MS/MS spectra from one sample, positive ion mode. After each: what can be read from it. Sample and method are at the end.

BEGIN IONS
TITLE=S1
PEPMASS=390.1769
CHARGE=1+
161.0595 999 C10H9O2+
193.0857 441 C11H13O3+
133.0647 311 C9H9O+
105.0701 178 C8H9+
211.0962 103 C11H15O4+
390.1815 43
85.0289 41 C4H5O2+
115.0545 32 C9H7+
151.0752 29 C9H11O2+
119.0492 27 C8H7O+
END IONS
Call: [M+NH4]+, C17H24O9, COc1cc(C=CCO)cc(OC)c1OC1OC(CO)C(O)C(O)C1O, Syringin [level 2] Isomers are not excluded. (Organic oxygen compounds > Organooxygen compounds). tR 2.8 min.

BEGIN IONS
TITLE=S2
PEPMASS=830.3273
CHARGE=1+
209.0806 999 C11H13O4+
177.0544 175 C10H9O3+
195.0650 105 C10H11O4+
149.0595 49 C9H9O2+
191.0701 45 C11H11O3+
227.0910 32
END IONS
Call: Ion C34H56NO22+, likely [2M+NH4]+ of C17H26O11; structure open. Class: Prenol lipids. Another ion of the same compound would help confirm this. (p = 0.91). tR 2.8 min.

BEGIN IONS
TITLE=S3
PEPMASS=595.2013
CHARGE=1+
181.0493 999 C9H9O4+
403.1382 569 C21H23O8+
221.0806 515 C12H13O4+
167.0701 424 C9H11O3+
249.0752 209 C13H13O5+
233.0806 201 C13H13O4+
107.0494 191 C7H7O+
193.0858 161 C11H13O3+
415.1382 137 C22H23O8+
161.0596 86 C10H9O2+
END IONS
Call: The ion is C28H35O14+. Class: Lignan glycosides. (p = 1.00). tR 2.9 min.

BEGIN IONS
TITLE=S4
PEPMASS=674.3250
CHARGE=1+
135.1168 999 C10H15+
107.0858 854 C8H11+
93.0703 709 C7H9+
85.0289 657 C4H5O2+
145.0495 420 C6H9O4+
127.0390 279 C6H7O3+
97.0288 190 C5H5O2+
153.1273 184 C10H17O+
95.0860 130 C7H11+
163.0601 122 C6H11O5+
END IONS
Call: Ion C28H52NO17+, likely [M+NH4]+ of C28H48O17; structure open. (p = 1.00). tR 2.9 min.

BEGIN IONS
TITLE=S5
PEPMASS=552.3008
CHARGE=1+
175.1480 999 C13H19+
119.0856 199 C9H11+
133.1012 159 C10H13+
193.1586 85 C13H21O+
95.0859 35
105.0702 32
109.1014 28
147.1166 24
137.0960 20
135.1167 17
END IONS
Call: Ion C25H46NO12+, likely [M+NH4]+ of C25H42O12; structure open. Class: Prenol lipids. (p = 0.99). tR 3.0 min.
Possible structures for C25H42O12 [M+NH4]+ (probability): CC1=C(C=CC(C)OC2OC(CO)C(O)C(O)C2O)C(C)(C)CC(OC2OC(CO)C(O)C(O)C2O)C1: 0.23; 3-hydroxy-beta-ionol 3-[glucosyl-(1->6)-glucoside], CC1=C(C=CC(C)O)C(C)(C)CC(OC2OC(COC3OC(CO)C(O)C(O)C3O)C(O)C(O)C2O)C1: 0.06; none of these: 0.71

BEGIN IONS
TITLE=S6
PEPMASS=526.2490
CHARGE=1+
121.1013 999 C9H13+
107.0858 457 C8H11+
167.1065 455 C10H15O2+
93.0703 379 C7H9+
135.1167 322 C10H15+
140.0681 293
123.1169 227 C9H15+
81.0704 176 C6H9+
149.0960 145 C10H13O+
139.1116 139 C9H15O+
END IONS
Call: Ion C22H40NO13+, likely [M+NH4]+ of C22H36O13; structure open. (p = 1.00). tR 3.0 min.

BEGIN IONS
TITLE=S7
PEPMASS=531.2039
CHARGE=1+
531.2040 999 precursor
369.1515 848 C16H26NaO8+
355.1722 291 C16H28NaO7+
203.0523 62 C6H12NaO6+
513.1949 61 C22H34NaO12+
441.1729 28
207.1380 26
373.1829 24
337.1626 23
149.0962 19
END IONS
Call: Ion C22H36NaO13+, likely [M+Na]+ of C22H36O13; structure open. (p = 0.93). tR 3.0 min.

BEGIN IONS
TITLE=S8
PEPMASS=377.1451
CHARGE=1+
243.0873 999
377.1453 917 precursor
198.1203 103
172.0864 102 C10H10N3+
197.1171 98
359.1352 66 C17H19N4O5+
216.0771 63 C11H10N3O2+
99.0444 46 C5H7O2+
107.0858 36
191.0705 35
END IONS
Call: C17H20N4O6, [M+H]+: Riboflavin or an isomer (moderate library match). Oc1nc(=O)nc2n(CC(O)C(O)C(O)CO)c3cc(C)c(C)cc3nc1-2. Compound class: Organoheterocyclic compounds > Pteridines and derivatives. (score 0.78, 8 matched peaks). tR 3.0 min.

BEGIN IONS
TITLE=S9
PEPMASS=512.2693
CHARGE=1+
107.0858 999 C8H11+
135.1167 961 C10H15+
93.0703 642 C7H9+
85.0289 240 C4H5O2+
153.1272 163 C10H17O+
145.0494 120 C6H9O4+
95.0859 107 C7H11+
127.0390 93 C6H7O3+
91.0547 78 C7H7+
97.0287 70 C5H5O2+
END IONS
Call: Ion C22H42NO12+, likely [M+NH4]+ of C22H38O12; structure open. Class: Prenol lipids. (p = 0.99). tR 3.0 min.

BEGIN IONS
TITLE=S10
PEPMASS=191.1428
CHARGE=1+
133.1012 999 C10H13+
191.1429 556 precursor
173.1324 388 C13H17+
159.0440 355
107.0858 287 C8H11+
131.0856 237 C10H11+
105.0702 128 C8H9+
131.0491 94
145.1010 85 C11H13+
149.1324 73 C11H17+
END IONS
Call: The ion is C13H19O+. (p = 1.00). tR 3.0 min.

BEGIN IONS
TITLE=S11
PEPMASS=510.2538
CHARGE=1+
127.1118 999 C8H15O+
109.1014 818 C8H13+
107.0858 553 C8H11+
135.1168 483 C10H15+
85.0289 438 C4H5O2+
93.0703 416 C7H9+
249.1482 314 C15H21O3+
81.0704 279 C6H9+
295.1534 219
277.1431 202 C16H21O4+
END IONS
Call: Ion C22H40NO12+, likely [M+NH4]+ of C22H36O12; structure open. (p = 0.94). tR 3.1 min.

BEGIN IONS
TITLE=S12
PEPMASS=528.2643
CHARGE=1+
137.1324 999 C10H17+
81.0704 819 C6H9+
95.0859 530 C7H11+
83.0861 159 C6H11+
111.1170 113 C8H15+
85.0289 94 C4H5O2+
155.1429 82 C10H19O+
85.0653 74 C5H9O+
109.1015 68 C8H13+
165.1273 68 C11H17O+
END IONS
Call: Ion C22H42NO13+, likely [M+NH4]+ of C22H38O13; structure open. (p = 0.99). tR 3.2 min.

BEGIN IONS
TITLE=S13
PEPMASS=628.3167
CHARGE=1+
145.1010 999 C11H13+
201.1635 971 C15H21+
159.1166 745 C12H15+
107.0858 527 C8H11+
119.0856 447 C9H11+
105.0701 392 C8H9+
93.0703 368 C7H9+
95.0859 363 C7H11+
121.1013 362 C9H13+
133.1011 357 C10H13+
END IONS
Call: Ion C27H50NO15+, likely [M+NH4]+ of C27H46O15; structure open. (p = 0.98). tR 3.2 min.

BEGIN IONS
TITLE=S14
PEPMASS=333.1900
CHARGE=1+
83.0860 999 C6H11+
85.0289 568 C4H5O2+
103.0393 276 C4H7O3+
97.1015 174 C7H13+
131.0338 155 C5H7O4+
81.0704 141 C6H9+
85.1017 139 C6H13+
167.1429 133 C11H19O+
159.0286 121 C6H7O5+
157.1586 59 C10H21O+
END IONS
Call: Ion C16H29O7+, likely [M+H]+ of C16H28O7; structure open. (p = 0.77). tR 3.2 min.

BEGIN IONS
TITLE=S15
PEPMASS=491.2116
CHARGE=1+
83.0860 999 C6H11+
85.0289 469 C4H5O2+
159.0287 282 C6H7O5+
103.0393 245 C4H7O3+
85.1017 193 C6H13+
131.0339 192 C5H7O4+
167.1428 183 C11H19O+
81.0704 181 C6H9+
97.1016 157 C7H13+
157.1585 90 C10H21O+
END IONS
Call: Best ion formula, uncertain: C22H35O12+. (p = 0.80). tR 3.2 min.

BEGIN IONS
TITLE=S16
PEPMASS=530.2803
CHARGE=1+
83.0860 999 C6H11+
157.1585 307 C10H21O+
85.0289 194 C4H5O2+
97.1015 184 C7H13+
81.0704 162 C6H9+
97.0288 120 C5H5O2+
85.1016 90 C6H13+
175.1691 83 C10H23O2+
167.1429 69 C11H19O+
137.1323 66 C10H17+
END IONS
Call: Ion C22H44NO13+, likely [M+NH4]+ of C22H40O13; structure open. Class: Fatty Acyls. (p = 0.94). tR 3.3 min.

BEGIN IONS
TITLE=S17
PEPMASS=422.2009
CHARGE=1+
121.1013 999 C9H13+
139.1116 425 C9H15O+
93.0703 227 C7H9+
81.0704 115 C6H9+
231.0500 82 C9H11O7+
95.0858 74 C7H11+
204.0665 64 C11H10NO3+
145.0498 58 C6H9O4+
79.0548 53 C6H7+
85.0289 49 C4H5O2+
END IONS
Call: Ion C18H32NO10+, likely [M+NH4]+ of C18H28O10; structure open. (p = 0.97). tR 3.4 min.

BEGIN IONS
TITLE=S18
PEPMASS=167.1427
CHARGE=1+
107.0857 999 C8H11+
109.1013 536 C8H13+
121.1012 455 C9H13+
84.9601 389
149.1323 270 C11H17+
93.0702 180 C7H9+
111.0806 117 C7H11O+
81.0704 105 C6H9+
167.1425 70 precursor
95.0858 66 C7H11+
END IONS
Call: The ion is C11H19O+. (p = 1.00). tR 3.4 min.

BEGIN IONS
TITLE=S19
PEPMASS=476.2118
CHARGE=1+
115.0391 999 C5H7O3+
97.0287 828 C5H5O2+
133.0495 490 C5H9O4+
87.0445 432 C4H7O2+
165.0909 394 C10H13O2+
85.0289 315 C4H5O2+
137.0596 181 C8H9O2+
175.1480 137
150.0760 96 C5H12NO4+
145.0493 80 C6H9O4+
END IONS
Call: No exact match. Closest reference: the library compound, CC(C)=CCc1cc(OC2OC(COC3OCC(O)(CO)C3O)C(O)C(O)C2O)ccc1O ([M+NH4]+ 490.2283), shifted by -14.0157 (-CH2). So [M+NH4]+ of C21H30O11. The link is tentative. tR 3.5 min.

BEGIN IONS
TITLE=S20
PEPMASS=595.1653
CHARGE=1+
301.0701 999 C16H13O6+
286.0466 209 C15H10O6+•
387.1983 50
181.0491 28
355.1727 22
167.0698 21
545.2229 17
531.2018 16
197.1508 14
419.2210 13
END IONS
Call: The ion is C27H31O15+. (p = 1.00). tR 3.5 min.

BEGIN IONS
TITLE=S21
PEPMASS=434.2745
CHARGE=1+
107.0857 999 C8H11+
149.1323 979 C11H17+
121.1012 480 C9H13+
93.0702 321 C7H9+
167.1428 311 C11H19O+
109.1014 209 C8H13+
145.1010 180 C11H13+
85.0289 173 C4H5O2+
81.0703 145 C6H9+
95.0859 137 C7H11+
END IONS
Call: Ion C21H40NO8+, likely [M+NH4]+ of C21H36O8; structure open. Class: Prenol lipids. (p = 0.99). tR 3.6 min.

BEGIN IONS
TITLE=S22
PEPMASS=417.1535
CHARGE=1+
167.0701 999 C9H11O3+
181.0493 501 C9H9O4+
173.0595 196 C11H9O2+
417.1539 174 precursor
191.0700 114 C11H11O3+
387.1431 98 C21H23O7+
233.0804 96 C13H13O4+
145.0646 59 C10H9O+
107.0494 54 C7H7O+
205.0855 45 C12H13O3+
END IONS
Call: The ion is C22H25O8+. Class: Furanoid lignans. (p = 0.99). tR 3.7 min.

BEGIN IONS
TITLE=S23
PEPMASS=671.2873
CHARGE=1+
671.2856 999 precursor
405.2238 730 C21H34NaO6+
407.2400 709 C21H36NaO6+
289.0526 403 C9H14NaO9+
147.0439 357 C9H7O2+
287.0368 341 C9H12NaO9+
627.2976 287 C29H48NaO13+
491.2258 232 C24H36NaO9+
245.0628 210 C8H14NaO7+
423.2342 188 C21H36NaO7+
END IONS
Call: Ion C30H48NaO15+, likely [M+Na]+ of C30H48O15; structure open. (p = 0.97). tR 3.8 min.

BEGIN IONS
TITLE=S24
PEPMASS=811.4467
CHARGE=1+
85.0289 999 C4H5O2+
187.1480 670 C14H19+
203.1429 565 C14H19O+
201.1637 362 C15H21+
129.0547 342 C6H9O3+
95.0859 260 C7H11+
145.1010 256 C11H13+
83.0497 198 C5H7O+
173.1323 197 C13H17+
119.0857 187 C9H11+
END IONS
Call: Ion C42H67O15+, likely [M+H]+ of C42H66O15; structure open. Class: Prenol lipids. (p = 0.89). tR 3.9 min.

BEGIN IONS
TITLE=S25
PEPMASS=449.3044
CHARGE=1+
237.1633 999 C18H21+
449.3041 979 precursor
119.0856 644 C9H11+
187.1479 633 C14H19+
403.2992 618 C29H39O+
159.1166 601 C12H15+
145.1010 546 C11H13+
95.0859 536 C7H11+
201.1634 536 C15H21+
199.1478 465
END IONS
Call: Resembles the [M+H-2H2O]+ spectrum of a known compound (CC(C)=CC1CC(C2CCC3(C)C4=CCC5C(C)(C)C(O)CCC5(C)C4CC(C=O)=C23)C(O)O1, m/z 433.3101); the precursor differs by +O. That gives C30H41O3+. The link is tentative. tR 3.9 min.

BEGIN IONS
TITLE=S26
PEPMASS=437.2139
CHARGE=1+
261.1822 999 C15H26NaO2+
437.2144 745 precursor
217.0323 128 C6H10NaO7+
243.1712 112 C15H24NaO+
155.0310 78 C5H8NaO4+
95.0859 71 C7H11+
119.0851 69 C9H11+
393.2227 68
107.0858 58 C8H11+
173.1326 54 C13H17+
END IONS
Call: Ion C21H34NaO8+, likely [M+Na]+ of C21H34O8; structure open. (p = 0.94). tR 4.0 min.

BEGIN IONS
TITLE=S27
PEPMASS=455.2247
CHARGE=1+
455.2241 999 precursor
261.1821 296 C15H26NaO2+
235.0423 165 C6H12NaO8+
233.0266 129 C6H10NaO8+
419.2036 122
437.2129 63
199.0210 50 C6H8NaO6+
245.1877 41 C15H26NaO+
217.0309 37
243.1721 36 C15H24NaO+
END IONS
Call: Ion C21H36NaO9+, likely [M+Na]+ of C21H36O9; structure open. (p = 0.94). tR 4.0 min.

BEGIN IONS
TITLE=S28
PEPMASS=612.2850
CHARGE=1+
203.1792 999 C15H23+
147.1167 626 C11H15+
107.0858 620 C8H11+
95.0859 612 C7H11+
105.0702 507 C8H9+
109.1014 486 C8H13+
119.0857 438 C9H11+
81.0704 413 C6H9+
133.1012 311 C10H13+
161.1322 247 C12H17+
END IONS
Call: Formula only (level 4): ion C26H46NO15+; adduct uncertain. tR 4.0 min.

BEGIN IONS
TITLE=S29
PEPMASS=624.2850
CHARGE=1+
203.1792 999 C15H23+
147.1166 589 C11H15+
95.0859 579 C7H11+
107.0858 568 C8H11+
109.1014 449 C8H13+
105.0701 422 C8H9+
81.0704 385 C6H9+
119.0856 381 C9H11+
133.1011 295 C10H13+
93.0703 258 C7H9+
END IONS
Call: Ion C27H46NO15+, likely [M+NH4]+ of C27H42O15; structure open. (p = 0.78). tR 4.0 min.

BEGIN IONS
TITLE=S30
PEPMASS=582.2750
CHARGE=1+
85.0289 999 C4H5O2+
127.0390 434 C6H7O3+
97.0288 429 C5H5O2+
103.0393 404 C4H7O3+
115.0391 278 C5H7O3+
145.0495 248 C6H9O4+
163.0599 216 C6H11O5+
277.0916 207 C11H17O8+
175.0599 191 C7H11O5+
157.0494 135 C7H9O4+
END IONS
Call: Ion C25H44NO14+, likely [M+NH4]+ of C25H40O14; structure open. (p = 0.98). tR 4.1 min.

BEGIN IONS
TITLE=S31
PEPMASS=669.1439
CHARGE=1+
286.0467 999 C15H10O6+•
461.0859 554 C25H17O9+
287.0545 225 C15H11O6+
190.0621 125 C11H10O3+•
257.0440 108 C14H9O5+
258.0518 45
189.0544 42 C11H9O3+
285.0387 29
175.0386 29
475.1012 29
END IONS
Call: Formula C32H28O16 ([M+H]+), rings plus double bonds: 19. No structure assigned. tR 4.3 min.

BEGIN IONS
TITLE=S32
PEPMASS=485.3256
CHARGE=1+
187.1480 999 C14H19+
173.1323 902 C13H17+
149.1325 887 C11H17+
189.1636 866 C14H21+
159.1167 840 C12H15+
207.1742 817
145.1011 812 C11H13+
119.0857 795 C9H11+
161.1323 779 C12H17+
95.0859 735 C7H11+
END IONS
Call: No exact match. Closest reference: Machaerogenin, CC1(CO)CC2C3=CCC4C5(C)CCC(O)C(C)(C)C5CCC4(C)C3(C)CCC23CC1OC3=O ([M+H]+ 471.3469), shifted by +13.9793 (+O -H2). Formula C30H44O5, [M+H]+. The link is tentative. tR 4.3 min.

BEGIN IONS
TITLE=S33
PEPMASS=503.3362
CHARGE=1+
161.1323 999 C12H17+
187.1478 863 C14H19+
207.1743 756 C14H23O+
145.1011 731 C11H13+
133.1011 679 C10H13+
173.1322 662 C13H17+
95.0860 643 C7H11+
159.1166 629 C12H15+
119.0857 621 C9H11+
253.1432 601 C14H21O4+
END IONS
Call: The ion is C30H47O6+. Class: Prenol lipids. (p = 1.00). tR 4.3 min.

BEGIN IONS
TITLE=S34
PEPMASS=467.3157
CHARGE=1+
187.1478 999 C14H19+
145.1010 750 C11H13+
159.1167 747 C12H15+
119.0856 578 C9H11+
95.0859 505 C7H11+
173.1322 468 C13H17+
133.1008 404 C10H13+
213.1639 357 C16H21+
201.1634 313 C15H21+
199.1481 310 C15H19+
END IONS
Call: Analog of Machaerogenin (CC1(CO)CC2C3=CCC4C5(C)CCC(O)C(C)(C)C5CCC4(C)C3(C)CCC23CC1OC3=O); mass difference -4.0313, -H4. That gives C30H42O4 ([M+H]+). Most simply four fewer hydrogens (two more double bonds or rings), position undetermined. Treat the relationship as a lead only. tR 4.3 min.

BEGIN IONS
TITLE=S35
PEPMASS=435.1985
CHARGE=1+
259.1667 999 C15H24NaO2+
435.1985 549 precursor
217.0318 270 C6H10NaO7+
155.0313 174 C5H8NaO4+
391.2087 121 C20H32NaO6+
215.0170 97 C6H8NaO7+
81.0705 55 C6H9+
119.0859 50 C9H11+
189.1637 47 C14H21+
173.0419 46 C5H10NaO5+
END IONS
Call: Ion C21H32NaO8+, likely [M+Na]+ of C21H32O8; structure open. (p = 0.95). tR 4.5 min.

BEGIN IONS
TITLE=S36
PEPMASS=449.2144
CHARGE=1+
229.0316 999 C7H10NaO7+
449.2139 841 precursor
231.0472 639 C7H12NaO7+
305.1031 192
403.1757 125
259.1674 63 C15H24NaO2+
251.0569 62
243.1709 50
81.0704 27
193.8687 24
END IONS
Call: Ion C22H34NaO8+, likely [M+Na]+ of C22H34O8; structure open. (p = 0.94). tR 4.6 min.

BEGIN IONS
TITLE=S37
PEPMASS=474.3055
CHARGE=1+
277.2158 999 C18H29O2+
93.0703 818 C7H9+
135.1168 709 C10H15+
121.1014 620 C9H13+
107.0858 554 C8H11+
149.1327 427 C11H17+
79.0548 415 C6H7+
95.0860 282 C7H11+
81.0704 260 C6H9+
109.1015 244 C8H13+
END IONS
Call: Ion C24H44NO8+, likely [M+NH4]+ of C24H40O8; structure open. (p = 0.95). tR 4.7 min.

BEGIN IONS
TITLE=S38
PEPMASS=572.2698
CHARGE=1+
203.1791 999 C15H23+
147.1167 590 C11H15+
95.0858 494 C7H11+
107.0856 487 C8H11+
109.1015 444 C8H13+
81.0704 362 C6H9+
105.0702 333 C8H9+
119.0856 310 C9H11+
121.1014 250 C9H13+
93.0703 215 C7H9+
END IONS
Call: Ion C27H42NO12+, likely [M+NH4]+ of C27H38O12; structure open. (p = 0.96). tR 4.7 min.

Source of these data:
Organism: Stachytarpheta cayennensis
MS platform: Q Exactive
Material: plant
Latitude and longitude as deposited: 21.59 N, 157.96 W
Extract: methanol-water (4:1)
Method: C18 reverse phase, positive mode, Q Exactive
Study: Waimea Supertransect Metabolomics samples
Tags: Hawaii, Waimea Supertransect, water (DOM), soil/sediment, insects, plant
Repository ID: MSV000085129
